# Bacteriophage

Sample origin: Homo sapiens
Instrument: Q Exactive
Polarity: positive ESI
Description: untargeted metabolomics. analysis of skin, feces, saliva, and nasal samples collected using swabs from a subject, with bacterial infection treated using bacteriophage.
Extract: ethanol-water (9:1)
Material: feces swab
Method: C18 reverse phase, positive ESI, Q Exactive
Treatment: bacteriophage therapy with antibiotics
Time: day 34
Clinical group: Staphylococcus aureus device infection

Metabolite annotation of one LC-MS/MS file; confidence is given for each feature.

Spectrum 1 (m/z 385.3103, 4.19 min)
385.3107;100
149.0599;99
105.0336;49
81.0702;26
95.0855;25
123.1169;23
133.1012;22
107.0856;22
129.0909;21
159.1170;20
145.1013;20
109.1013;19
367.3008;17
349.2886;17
The ion is C26H41O2+.
Annotated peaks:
  81.0702 C6H9+
  95.0855 C7H11+
  105.0336 C7H5O+
  107.0856 C8H11+
  109.1013 C8H13+
  123.1169 C9H15+
  129.0909 C7H13O2+
  133.1012 C10H13+
  145.1013 C11H13+
  149.0599 C9H9O2+
  159.1170 C12H15+
  349.2886 C26H37+ (loss of 2 H2O)
  367.3008 C26H39O+ (loss of H2O)
  385.3107 C26H41O2+ precursor

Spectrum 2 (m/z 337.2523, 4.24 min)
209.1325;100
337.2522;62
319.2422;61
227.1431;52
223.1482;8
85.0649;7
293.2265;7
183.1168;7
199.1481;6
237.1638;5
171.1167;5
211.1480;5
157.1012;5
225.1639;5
Tentative composition C24H33O+. May be an in-source fragment.
Annotated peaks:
  85.0649 C5H9O+
  157.1012 C12H13+
  171.1167 C13H15+
  183.1168 C14H15+
  199.1481 C15H19+
  209.1325 C16H17+
  211.1480 C16H19+
  223.1482 C17H19+
  225.1639 C17H21+
  227.1431 C16H19O+
  237.1638 C18H21+
  293.2265 C22H29+ (loss of C2H4O)
  319.2422 C24H31+ (loss of H2O)
  337.2522 C24H33O+ precursor

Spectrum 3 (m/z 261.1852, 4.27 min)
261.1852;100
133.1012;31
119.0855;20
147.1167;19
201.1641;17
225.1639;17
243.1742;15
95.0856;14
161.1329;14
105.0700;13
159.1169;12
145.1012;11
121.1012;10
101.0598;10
The ion is C17H25O2+.
Annotated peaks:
  95.0856 C7H11+
  101.0598 C5H9O2+
  105.0700 C8H9+
  119.0855 C9H11+
  121.1012 C9H13+
  133.1012 C10H13+
  145.1012 C11H13+
  147.1167 C11H15+
  159.1169 C12H15+
  161.1329 C12H17+
  201.1641 C15H21+ (loss of C2H4O2)
  225.1639 C17H21+ (loss of 2 H2O)
  243.1742 C17H23O+ (loss of H2O)
  261.1852 C17H25O2+ precursor

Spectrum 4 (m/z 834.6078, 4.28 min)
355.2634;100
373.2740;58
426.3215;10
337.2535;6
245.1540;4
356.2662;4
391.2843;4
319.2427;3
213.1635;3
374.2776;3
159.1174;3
Tentative composition C48H84NO10+.
Annotated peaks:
  245.1540 C16H21O2+
  337.2535 C24H33O+
  355.2634 C24H35O2+
  373.2740 C24H37O3+
  426.3215 C24H44NO5+

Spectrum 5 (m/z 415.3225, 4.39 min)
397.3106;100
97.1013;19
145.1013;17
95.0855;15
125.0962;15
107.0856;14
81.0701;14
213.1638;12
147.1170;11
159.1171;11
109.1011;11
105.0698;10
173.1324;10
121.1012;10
The ion is C27H43O3+. Class: Steroids and steroid derivatives.
Annotated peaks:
  81.0701 C6H9+
  95.0855 C7H11+
  97.1013 C7H13+
  105.0698 C8H9+
  107.0856 C8H11+
  109.1011 C8H13+
  121.1012 C9H13+
  125.0962 C8H13O+
  145.1013 C11H13+
  147.1170 C11H15+
  159.1171 C12H15+
  173.1324 C13H17+
  213.1638 C16H21+
  397.3106 C27H41O2+ (loss of H2O)

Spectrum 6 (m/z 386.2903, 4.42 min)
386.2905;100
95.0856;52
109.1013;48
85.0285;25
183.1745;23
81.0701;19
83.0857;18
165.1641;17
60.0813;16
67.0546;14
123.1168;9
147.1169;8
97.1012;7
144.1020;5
CAR 14:1;O, C21H39NO5, [M+H]+; acylcarnitine by its class-specific fragments. Only the carbons, unsaturation and extra oxygens of the chain are known.
Annotated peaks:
  60.0813 C3H10N+
  67.0546 C5H7+
  81.0701 C6H9+
  83.0857 C6H11+
  85.0285 C4H5O2+
  95.0856 C7H11+
  97.1012 C7H13+
  109.1013 C8H13+
  123.1168 C9H15+
  144.1020 C7H14NO2+
  147.1169 C11H15+
  165.1641 C12H21+
  183.1745 C12H23O+
  386.2905 C21H40NO5+ precursor

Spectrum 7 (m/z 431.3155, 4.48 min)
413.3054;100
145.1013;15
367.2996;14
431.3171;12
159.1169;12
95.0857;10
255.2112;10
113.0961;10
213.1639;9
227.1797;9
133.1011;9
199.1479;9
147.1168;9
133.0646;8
The ion is C27H43O4+. Class: Steroids and steroid derivatives.
Annotated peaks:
  95.0857 C7H11+
  113.0961 C7H13O+
  133.0646 C9H9O+
  133.1011 C10H13+
  145.1013 C11H13+
  147.1168 C11H15+
  159.1169 C12H15+
  199.1479 C15H19+
  213.1639 C16H21+
  227.1797 C17H23+
  255.2112 C19H27+
  367.2996 C26H39O+ (loss of CH2O2 + H2O)
  413.3054 C27H41O3+ (loss of H2O)
  431.3171 C27H43O4+ precursor

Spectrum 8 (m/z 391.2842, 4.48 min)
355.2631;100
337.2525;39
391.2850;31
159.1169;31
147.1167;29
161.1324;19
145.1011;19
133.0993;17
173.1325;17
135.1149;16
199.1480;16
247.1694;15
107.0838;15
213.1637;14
Likely formula C24H38O4 ([M+H]+, ion C24H39O4+). Class: Steroids and steroid derivatives.
Annotated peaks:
  145.1011 C11H13+
  147.1167 C11H15+
  159.1169 C12H15+
  161.1324 C12H17+
  173.1325 C13H17+
  199.1480 C15H19+
  213.1637 C16H21+
  247.1694 C16H23O2+
  337.2525 C24H33O+ (loss of 3 H2O)
  355.2631 C24H35O2+ (loss of 2 H2O)
  391.2850 C24H39O4+ precursor
Chance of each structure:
  CC(CCC(=O)O)C1CCC2C3CC(=O)C4CC(O)CCC4(C)C3CCC12C as [M+H]+ 0.16
  3beta,7beta-Dihydroxychol-5-en-24-oic Acid, CC(CCC(=O)O)C1CCC2C3C(O)C=C4CC(O)CCC4(C)C3CCC12C as [M+H]+ 0.06
  Muricholic acid, CC(CCC(=O)O)C1CCC2C3C(O)C(O)C4CC(O)CCC4(C)C3CCC12C as [M+H-H2O]+ 0.04
  12alpha-hydroxy-3-oxo-5beta-cholan-24-oate, CC(CCC(=O)O)C1CCC2C3CCC4CC(=O)CCC4(C)C3CC(O)C12C as [M+H]+ 0.04
  not listed 0.70

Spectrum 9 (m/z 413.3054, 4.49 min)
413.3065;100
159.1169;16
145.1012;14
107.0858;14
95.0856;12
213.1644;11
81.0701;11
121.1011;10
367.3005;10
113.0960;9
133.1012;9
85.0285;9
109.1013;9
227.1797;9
The ion is C27H41O3+. Class: Steroids and steroid derivatives.
Annotated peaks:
  81.0701 C6H9+
  85.0285 C4H5O2+
  95.0856 C7H11+
  107.0858 C8H11+
  109.1013 C8H13+
  113.0960 C7H13O+
  121.1011 C9H13+
  133.1012 C10H13+
  145.1012 C11H13+
  159.1169 C12H15+
  213.1644 C16H21+
  227.1797 C17H23+
  367.3005 C26H39O+ (loss of CH2O2)
  413.3065 C27H41O3+ precursor

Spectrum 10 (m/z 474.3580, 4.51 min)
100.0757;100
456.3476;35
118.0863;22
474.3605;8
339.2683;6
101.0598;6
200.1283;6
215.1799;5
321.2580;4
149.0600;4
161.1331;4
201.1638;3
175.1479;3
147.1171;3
The ion is C29H48NO4+. Class: Steroids and steroid derivatives.
Annotated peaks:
  100.0757 C5H10NO+
  101.0598 C5H9O2+
  118.0863 C5H12NO2+
  149.0600 C9H9O2+
  200.1283 C10H18NO3+
  215.1799 C16H23+
  339.2683 C24H35O+
  456.3476 C29H46NO3+ (loss of H2O)
  474.3605 C29H48NO4+ precursor

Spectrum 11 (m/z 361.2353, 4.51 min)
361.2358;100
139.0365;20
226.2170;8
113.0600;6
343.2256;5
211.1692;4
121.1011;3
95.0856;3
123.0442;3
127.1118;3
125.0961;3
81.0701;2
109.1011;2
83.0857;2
Likely formula C20H34O4 ([M+Na]+, ion C20H34NaO4+).
Annotated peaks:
  81.0701 C6H9+
  83.0857 C6H11+
  95.0856 C7H11+
  109.1011 C8H13+
  113.0600 C6H9O2+
  121.1011 C9H13+
  123.0442 C7H7O2+
  125.0961 C8H13O+
  127.1118 C8H15O+
  139.0365 C5H8NaO3+
  211.1692 C13H23O2+
  343.2256 C20H32NaO3+ (loss of H2O)
  361.2358 C20H34NaO4+ precursor

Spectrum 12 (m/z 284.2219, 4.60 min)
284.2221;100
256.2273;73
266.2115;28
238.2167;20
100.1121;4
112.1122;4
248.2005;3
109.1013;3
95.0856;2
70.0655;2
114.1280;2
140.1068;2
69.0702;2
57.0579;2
The ion is C16H30NO3+.
Annotated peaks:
  100.1121 C6H14N+
  112.1122 C7H14N+
  238.2167 C15H28NO+ (loss of CH2O2)
  256.2273 C15H30NO2+ (loss of CO)
  266.2115 C16H28NO2+ (loss of H2O)
  284.2221 C16H30NO3+ precursor

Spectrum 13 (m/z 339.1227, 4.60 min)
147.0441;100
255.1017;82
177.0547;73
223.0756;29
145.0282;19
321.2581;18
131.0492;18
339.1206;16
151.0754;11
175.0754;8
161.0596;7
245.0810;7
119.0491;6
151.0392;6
Level 2: Demethoxycurcumin | C20H18O5 | [M+H]+ | C(C(=O)C=Cc1ccc(O)cc1)C(=O)C=Cc1ccc(O)c(OC)c1 A positional isomer or stereoisomer could give the same spectrum. Compound class: Phenylpropanoids and polyketides > Diarylheptanoids.
Annotated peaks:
  119.0491 C8H7O+ (piece *C=Cc1ccc(O)cc1)
  131.0492 C9H7O+
  145.0282 C9H5O2+
  147.0441 C9H7O2+ coumaroyl acylium
  151.0392 C8H7O3+
  151.0754 C9H11O2+
  161.0596 C10H9O2+ (piece *CC(=O)C=Cc1ccc(O)cc1)
  175.0754 C11H11O2+
  177.0547 C10H9O3+ feruloyl acylium
  223.0756 C15H11O2+
  255.1017 C16H15O3+ (loss of C4H4O2)
  339.1206 C20H19O5+ precursor

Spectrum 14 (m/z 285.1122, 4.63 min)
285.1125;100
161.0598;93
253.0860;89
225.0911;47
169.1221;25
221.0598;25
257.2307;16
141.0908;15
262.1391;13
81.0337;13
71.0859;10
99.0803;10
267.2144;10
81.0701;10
The ion is C17H17O4+.
Annotated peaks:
  71.0859 C5H11+
  81.0337 C5H5O+
  81.0701 C6H9+
  99.0803 C6H11O+
  161.0598 C10H9O2+
  221.0598 C15H9O2+ (loss of C2H8O2)
  225.0911 C15H13O2+ (loss of C2H4O2)
  253.0860 C16H13O3+ (loss of CH4O)
  285.1125 C17H17O4+ precursor

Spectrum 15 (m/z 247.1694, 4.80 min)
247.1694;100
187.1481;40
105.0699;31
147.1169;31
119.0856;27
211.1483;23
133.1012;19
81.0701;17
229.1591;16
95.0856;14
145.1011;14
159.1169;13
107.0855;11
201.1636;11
The ion is C16H23O2+.
Annotated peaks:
  81.0701 C6H9+
  95.0856 C7H11+
  105.0699 C8H9+
  107.0855 C8H11+
  119.0856 C9H11+
  133.1012 C10H13+
  145.1011 C11H13+
  147.1169 C11H15+
  159.1169 C12H15+ (loss of C4H8O2)
  187.1481 C14H19+ (loss of C2H4O2)
  201.1636 C15H21+ (loss of CH2O2)
  211.1483 C16H19+ (loss of 2 H2O)
  229.1591 C16H21O+ (loss of H2O)
  247.1694 C16H23O2+ precursor

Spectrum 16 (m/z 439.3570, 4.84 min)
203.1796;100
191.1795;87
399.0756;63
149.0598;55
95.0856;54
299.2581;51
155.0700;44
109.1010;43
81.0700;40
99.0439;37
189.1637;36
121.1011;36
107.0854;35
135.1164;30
The ion is C30H47O2+. Class: Prenol lipids.
Annotated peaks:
  81.0700 C6H9+
  95.0856 C7H11+
  99.0439 C5H7O2+
  107.0854 C8H11+
  109.1010 C8H13+
  121.1011 C9H13+
  135.1164 C10H15+
  149.0598 C9H9O2+
  189.1637 C14H21+
  191.1795 C14H23+
  203.1796 C15H23+
Chance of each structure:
  Ursolic acid, CC1CCC2(C(=O)O)CCC3(C)C(=CCC4C5(C)CCC(O)C(C)(C)C5CCC43C)C2C1C as [M+H-H2O]+ 0.24
  Oleanolic acid, CC1(C)CCC2(C(=O)O)CCC3(C)C(=CCC4C5(C)CCC(O)C(C)(C)C5CCC43C)C2C1 as [M+H-H2O]+ 0.10
  Ursolic acid (Malol), CC1CC(C(=O)O)C2CCC3(C)C(=CCC4C5(C)CCC(O)C(C)(C)C5CCC43C)C2C1C as [M+H-H2O]+ 0.07
  CC1CCC2(C(=O)O)CCC3(C)C(=CCC4C5(C)CC=CC(C)(C)C5CCC43C)C2C1C as [M+H]+ 0.06
  Oleanolic Acid (Caryophyllin), CC1(C)CC(C(=O)O)C2CCC3(C)C(=CCC4C5(C)CCC(O)C(C)(C)C5CCC43C)C2C1 as [M+H-H2O]+ 0.05
  not listed 0.48

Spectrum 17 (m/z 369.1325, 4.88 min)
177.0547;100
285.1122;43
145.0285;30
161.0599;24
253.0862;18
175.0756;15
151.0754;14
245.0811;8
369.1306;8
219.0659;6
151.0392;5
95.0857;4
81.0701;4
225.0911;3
Putatively curcumin (C21H20O6, [M+H]+): c1(C=CC(=O)CC(=O)C=Cc2ccc(O)c(OC)c2)ccc(O)c(OC)c1 Alternative with the same formula: COc1ccc(C=CC(=O)CC(=O)C=Cc2cccc(O)c2OC)cc1O. Class: Phenylpropanoids and polyketides / Diarylheptanoids.
Annotated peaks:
  95.0857 C7H11+
  145.0285 C9H5O2+
  151.0392 C8H7O3+
  151.0754 C9H11O2+
  161.0599 C10H9O2+
  175.0756 C11H11O2+
  177.0547 C10H9O3+
  219.0659 C12H11O4+
  225.0911 C15H13O2+
  245.0811 C14H13O4+
  253.0862 C16H13O3+
  285.1122 C17H17O4+ (loss of C4H4O2)
  369.1306 C21H21O6+ precursor

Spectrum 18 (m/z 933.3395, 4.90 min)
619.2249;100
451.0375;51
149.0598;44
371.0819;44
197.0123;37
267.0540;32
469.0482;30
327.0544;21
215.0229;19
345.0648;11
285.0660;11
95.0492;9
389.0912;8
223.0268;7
Unassigned.

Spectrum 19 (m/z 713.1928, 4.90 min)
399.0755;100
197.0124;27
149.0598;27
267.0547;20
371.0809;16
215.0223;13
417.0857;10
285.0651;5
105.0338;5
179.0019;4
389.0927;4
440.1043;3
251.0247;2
No annotation.

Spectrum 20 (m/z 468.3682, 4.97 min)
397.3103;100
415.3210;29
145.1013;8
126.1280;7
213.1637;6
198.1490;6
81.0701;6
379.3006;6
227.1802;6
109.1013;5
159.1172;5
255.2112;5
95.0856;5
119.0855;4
The ion is C27H50NO5+.
Annotated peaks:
  81.0701 C6H9+
  95.0856 C7H11+
  109.1013 C8H13+
  119.0855 C9H11+
  145.1013 C11H13+
  159.1172 C12H15+
  198.1490 C11H20NO2+
  213.1637 C16H21+
  227.1802 C17H23+
  255.2112 C19H27+
  379.3006 C27H39O+ (loss of H11NO4)
  397.3103 C27H41O2+ (loss of H9NO3)
  415.3210 C27H43O3+ (loss of 2 H2O + NH3)

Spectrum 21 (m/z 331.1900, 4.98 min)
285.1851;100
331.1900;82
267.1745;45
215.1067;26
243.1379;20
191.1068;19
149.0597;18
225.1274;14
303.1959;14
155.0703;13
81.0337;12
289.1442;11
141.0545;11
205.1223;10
[M+H]+ of C20H26O4. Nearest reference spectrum carnosol, Oc1c(O)c(C(C)C)cc2c1C13CCCC(C)(C)C1CC2OC3=O; the fit is partial, so an isomer is as likely. Belongs to Lipids and lipid-like molecules > Prenol lipids.
Annotated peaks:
  191.1068 C12H15O2+
  205.1223 C13H17O2+
  215.1067 C14H15O2+
  225.1274 C16H17O+
  243.1379 C16H19O2+ (loss of C4H8O2)
  267.1745 C19H23O+ (loss of CH2O2 + H2O)
  285.1851 C19H25O2+ (loss of CH2O2)
  289.1442 C17H21O4+ (loss of C3H6)
  303.1959 C19H27O3+ (loss of CO)
  331.1900 C20H27O4+ precursor

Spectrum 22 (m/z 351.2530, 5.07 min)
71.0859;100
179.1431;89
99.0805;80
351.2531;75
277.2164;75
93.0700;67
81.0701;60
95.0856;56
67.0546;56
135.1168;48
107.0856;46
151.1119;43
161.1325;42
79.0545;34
The ion is C21H35O4+.
Annotated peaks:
  67.0546 C5H7+
  71.0859 C5H11+
  79.0545 C6H7+
  81.0701 C6H9+
  93.0700 C7H9+
  95.0856 C7H11+
  99.0805 C6H11O+
  107.0856 C8H11+
  135.1168 C10H15+
  151.1119 C10H15O+
  161.1325 C12H17+
  179.1431 C12H19O+
  277.2164 C18H29O2+ (loss of C3H6O2)
  351.2531 C21H35O4+ precursor

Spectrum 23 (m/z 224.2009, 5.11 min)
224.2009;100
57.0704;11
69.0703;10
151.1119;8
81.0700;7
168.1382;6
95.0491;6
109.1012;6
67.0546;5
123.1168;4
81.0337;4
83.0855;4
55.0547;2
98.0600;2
Putatively Pellitorine (C14H25NO, [M+H]+): CCCCCC=CC=CC(=O)NCC(C)C. Belongs to Fatty Acyls.
Annotated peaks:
  55.0547 C4H7+
  57.0704 C4H9+
  67.0546 C5H7+
  69.0703 C5H9+
  81.0337 C5H5O+
  81.0700 C6H9+
  83.0855 C6H11+
  95.0491 C6H7O+
  98.0600 C5H8NO+
  109.1012 C8H13+
  123.1168 C9H15+ (piece *C=CC=CCCCCC)
  151.1119 C10H15O+ (piece *C(=O)C=CC=CCCCCC)
  168.1382 C10H18NO+ (loss of C4H8)
  224.2009 C14H26NO+ precursor

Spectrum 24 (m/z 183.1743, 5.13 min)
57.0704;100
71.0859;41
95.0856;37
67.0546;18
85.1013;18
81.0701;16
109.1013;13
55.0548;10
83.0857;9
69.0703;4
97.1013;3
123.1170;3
The ion is C12H23O+. Class: Fatty Acyls.
Annotated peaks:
  55.0548 C4H7+
  57.0704 C4H9+
  67.0546 C5H7+
  69.0703 C5H9+
  71.0859 C5H11+
  81.0701 C6H9+
  83.0857 C6H11+
  85.1013 C6H13+ (loss of C6H10O)
  95.0856 C7H11+ (loss of C5H12O)
  109.1013 C8H13+ (loss of C4H10O)

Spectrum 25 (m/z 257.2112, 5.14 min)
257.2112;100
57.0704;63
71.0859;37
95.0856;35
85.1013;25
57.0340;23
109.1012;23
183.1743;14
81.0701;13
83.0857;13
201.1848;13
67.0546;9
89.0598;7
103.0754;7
The ion is C15H29O3+. Class: Glycerolipids.
Annotated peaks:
  57.0340 C3H5O+
  57.0704 C4H9+
  67.0546 C5H7+
  71.0859 C5H11+
  81.0701 C6H9+
  83.0857 C6H11+
  85.1013 C6H13+
  95.0856 C7H11+
  103.0754 C5H11O2+
  109.1012 C8H13+
  183.1743 C12H23O+ (loss of C3H6O2)
  201.1848 C12H25O2+ (loss of C3H4O)
  257.2112 C15H29O3+ precursor

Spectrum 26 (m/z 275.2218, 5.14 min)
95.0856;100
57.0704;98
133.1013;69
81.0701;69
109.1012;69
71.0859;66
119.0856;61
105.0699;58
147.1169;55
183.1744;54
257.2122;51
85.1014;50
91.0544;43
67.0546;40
Likely formula C15H30O4 ([M+H]+, ion C15H31O4+).
Annotated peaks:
  57.0704 C4H9+
  67.0546 C5H7+
  71.0859 C5H11+
  81.0701 C6H9+
  85.1014 C6H13+
  91.0544 C7H7+
  95.0856 C7H11+
  105.0699 C8H9+
  109.1012 C8H13+
  119.0856 C9H11+
  133.1013 C10H13+
  147.1169 C11H15+
  183.1744 C12H23O+ (loss of C3H8O3)
  257.2122 C15H29O3+ (loss of H2O)

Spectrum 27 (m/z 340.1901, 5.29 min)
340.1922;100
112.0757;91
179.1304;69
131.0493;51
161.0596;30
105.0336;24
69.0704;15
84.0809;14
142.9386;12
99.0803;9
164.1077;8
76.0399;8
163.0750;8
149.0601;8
The ion is C21H26NO3+. Class: Benzodioxoles.
Annotated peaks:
  69.0704 C5H9+
  76.0399 C2H6NO2+
  84.0809 C5H10N+
  99.0803 C6H11O+
  105.0336 C7H5O+
  112.0757 C6H10NO+
  131.0493 C9H7O+
  149.0601 C9H9O2+
  161.0596 C10H9O2+
  163.0750 C10H11O2+
  164.1077 C10H14NO+
  179.1304 C11H17NO+•
  340.1922 C21H26NO3+ precursor

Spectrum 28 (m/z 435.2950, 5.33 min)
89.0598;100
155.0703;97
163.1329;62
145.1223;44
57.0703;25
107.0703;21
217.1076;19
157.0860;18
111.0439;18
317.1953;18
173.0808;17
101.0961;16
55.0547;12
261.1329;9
C22H42O8, seen as [M+H]+. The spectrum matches Bis[2-(2-butoxyethoxy)ethyl] hexandioate, CCCCOCCOCCOC(=O)CCCCC(=O)OCCOCCOCCCC (MSI level 2). Regioisomers cannot be ruled out by MS2.
Annotated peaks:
  55.0547 C4H7+
  57.0703 C4H9+ (piece *CCCC)
  89.0598 C4H9O2+
  101.0961 C6H13O+ (piece *CCOCCCC)
  107.0703 C4H11O3+
  111.0439 C6H7O2+
  145.1223 C8H17O2+ (piece *CCOCCOCCCC)
  155.0703 C8H11O3+
  157.0860 C8H13O3+
  163.1329 C8H19O3+ (piece *OCCOCCOCCCC)
  173.0808 C8H13O4+
  217.1076 C10H17O5+
  261.1329 C12H21O6+
  317.1953 C16H29O6+ (piece *CCOC(=O)CCCCC(=O)OCCOCCOCCCC)

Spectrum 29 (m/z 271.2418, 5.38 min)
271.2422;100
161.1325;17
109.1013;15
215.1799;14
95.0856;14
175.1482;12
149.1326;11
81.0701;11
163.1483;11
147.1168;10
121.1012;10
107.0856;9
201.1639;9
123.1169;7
The ion is C20H31+.
Annotated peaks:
  81.0701 C6H9+
  95.0856 C7H11+
  107.0856 C8H11+
  109.1013 C8H13+
  121.1012 C9H13+
  123.1169 C9H15+
  147.1168 C11H15+
  149.1326 C11H17+
  161.1325 C12H17+
  163.1483 C12H19+
  175.1482 C13H19+ (loss of C7H12)
  201.1639 C15H21+ (loss of C5H10)
  215.1799 C16H23+ (loss of C4H8)
  271.2422 C20H31+ precursor

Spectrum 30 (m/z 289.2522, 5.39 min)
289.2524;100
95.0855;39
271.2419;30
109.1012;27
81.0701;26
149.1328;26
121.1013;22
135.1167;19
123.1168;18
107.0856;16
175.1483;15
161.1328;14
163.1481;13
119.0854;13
Likely formula C20H32O ([M+H]+, ion C20H33O+).
Annotated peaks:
  81.0701 C6H9+
  95.0855 C7H11+
  107.0856 C8H11+
  109.1012 C8H13+
  119.0854 C9H11+
  121.1013 C9H13+
  123.1168 C9H15+
  135.1167 C10H15+
  149.1328 C11H17+
  161.1328 C12H17+
  163.1481 C12H19+
  175.1483 C13H19+
  271.2419 C20H31+ (loss of H2O)
  289.2524 C20H33O+ precursor

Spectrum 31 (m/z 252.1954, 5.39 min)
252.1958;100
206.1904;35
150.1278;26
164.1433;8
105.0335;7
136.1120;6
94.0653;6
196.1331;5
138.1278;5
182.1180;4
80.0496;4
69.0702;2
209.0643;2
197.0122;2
The ion is C15H26NO2+.
Annotated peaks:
  69.0702 C5H9+
  80.0496 C5H6N+
  94.0653 C6H8N+
  105.0335 C7H5O+
  136.1120 C9H14N+
  138.1278 C9H16N+
  150.1278 C10H16N+
  164.1433 C11H18N+ (loss of C4H8O2)
  182.1180 C10H16NO2+ (loss of C5H10)
  196.1331 C11H18NO2+ (loss of C4H8)
  206.1904 C14H24N+ (loss of CH2O2)
  252.1958 C15H26NO2+ precursor

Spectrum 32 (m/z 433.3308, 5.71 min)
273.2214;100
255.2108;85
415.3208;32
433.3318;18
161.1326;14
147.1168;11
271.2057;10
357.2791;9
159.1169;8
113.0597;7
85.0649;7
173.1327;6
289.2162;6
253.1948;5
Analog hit: Tigogenin | CC1CCC2(OC1)OC1CC3C4CCC5CC(O)CCC5(C)C4CCC3(C)C1C2C | [M+H]+ | delta +15.9949 | +O. So [M+H]+ of C27H44O4. The link is tentative.
Annotated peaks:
  85.0649 C5H9O+
  147.1168 C11H15+
  159.1169 C12H15+
  161.1326 C12H17+
  173.1327 C13H17+
  255.2108 C19H27+
  271.2057 C19H27O+
  273.2214 C19H29O+
  289.2162 C19H29O2+
  433.3318 C27H45O4+ precursor

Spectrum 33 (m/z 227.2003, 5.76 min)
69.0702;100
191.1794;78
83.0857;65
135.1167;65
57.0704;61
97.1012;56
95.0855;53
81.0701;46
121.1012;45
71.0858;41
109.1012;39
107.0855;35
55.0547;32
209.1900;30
The ion is C14H27O2+.
Annotated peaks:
  55.0547 C4H7+
  57.0704 C4H9+
  69.0702 C5H9+
  71.0858 C5H11+
  81.0701 C6H9+
  83.0857 C6H11+
  95.0855 C7H11+
  97.1012 C7H13+
  107.0855 C8H11+
  109.1012 C8H13+
  121.1012 C9H13+
  191.1794 C14H23+ (loss of 2 H2O)
  209.1900 C14H25O+ (loss of H2O)
